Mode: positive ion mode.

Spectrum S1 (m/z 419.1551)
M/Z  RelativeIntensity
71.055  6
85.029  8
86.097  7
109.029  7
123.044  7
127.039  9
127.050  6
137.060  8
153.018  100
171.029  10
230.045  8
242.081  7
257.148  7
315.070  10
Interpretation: Composition C18H27O11+; not identified further. Class: Fatty Acyls. (p = 0.99). Energy setting: 27.5.

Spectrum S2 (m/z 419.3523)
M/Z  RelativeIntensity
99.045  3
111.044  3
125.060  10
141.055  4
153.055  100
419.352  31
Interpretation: Ion C27H47O3+, likely [M+H]+ of C27H46O3; structure open. (p = 0.91). Energy setting: 27.5.
Candidates for C27H46O3 [M+H]+, with the chance of each: 0.08 CCCCCCCCCCCCCCCCCCCCC1=CC(=O)C=C(OC)C1=O (in silico); 0.04 COc1c(O)cc(O)cc1CCC(C)CCCC(C)CCCC(C)CCC=C(C)C; 0.88 other

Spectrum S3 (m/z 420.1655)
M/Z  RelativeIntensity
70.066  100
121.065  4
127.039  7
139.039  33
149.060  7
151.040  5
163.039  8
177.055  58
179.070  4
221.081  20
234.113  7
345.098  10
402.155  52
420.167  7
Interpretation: Fragments: 402.155 C21H24NO7+, 177.055 C10H9O3+, 70.066 C4H8N+. Ion C21H26NO8+, likely [M+H]+ of C21H25NO8; structure open. (p = 0.97). Energy setting: 27.5.

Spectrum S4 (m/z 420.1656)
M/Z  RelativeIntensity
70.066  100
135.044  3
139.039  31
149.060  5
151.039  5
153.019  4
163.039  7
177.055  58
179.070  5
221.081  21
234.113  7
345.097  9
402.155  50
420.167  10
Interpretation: Ion C21H26NO8+, likely [M+H]+ of C21H25NO8; structure open. (p = 0.97). Energy setting: 27.5.

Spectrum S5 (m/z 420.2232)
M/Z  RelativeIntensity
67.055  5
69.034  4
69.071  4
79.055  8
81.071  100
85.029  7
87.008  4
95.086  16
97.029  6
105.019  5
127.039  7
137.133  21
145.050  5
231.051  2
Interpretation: Peaks explained: 137.133 C10H17+, 95.086 C7H11+, 81.071 C6H9+. Ion C19H34NO9+, likely [M+NH4]+ of C19H30O9; structure open. (p = 0.97). Energy setting: 27.5.
Candidates for C19H30O9 [M+NH4]+, with the chance of each: 0.44 C=CC(C)(CCC=C(C)C)OC1OC(COC(=O)CC(=O)O)C(O)C(O)C1O; 0.33 CC(C)=CCCC(C)=CCOC1OC(COC(=O)CC(=O)O)C(O)C(O)C1O; 0.23 other

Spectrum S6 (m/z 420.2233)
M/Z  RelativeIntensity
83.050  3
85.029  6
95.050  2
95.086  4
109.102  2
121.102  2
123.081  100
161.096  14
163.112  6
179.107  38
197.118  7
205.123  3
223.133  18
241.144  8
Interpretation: Ion C19H34NO9+, likely [M+NH4]+ of C19H30O9; structure open. (p = 0.99). Energy setting: 27.5.

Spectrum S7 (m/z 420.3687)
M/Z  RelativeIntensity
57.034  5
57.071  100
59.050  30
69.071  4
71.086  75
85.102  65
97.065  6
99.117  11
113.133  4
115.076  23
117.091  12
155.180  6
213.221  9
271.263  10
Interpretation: Assigned ions: 85.102 C6H13+, 71.086 C5H11+, 57.071 C4H9+. Ion C23H50NO5+, likely [M+NH4]+ of C23H46O5; structure open. (p = 0.99). Energy setting: 27.5.

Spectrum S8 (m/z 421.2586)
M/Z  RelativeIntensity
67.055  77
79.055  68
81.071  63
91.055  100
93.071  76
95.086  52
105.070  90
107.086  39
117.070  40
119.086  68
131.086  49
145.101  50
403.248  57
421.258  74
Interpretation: Composition C24H37O6+; not identified further. (p = 0.99). Energy setting: 27.5.

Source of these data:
Source given for the study: Calliandra haematocephala
MS platform: Q Exactive
Title: Reference metabolome of Calliandra haematocephala, several tissues, redundant spectra removed
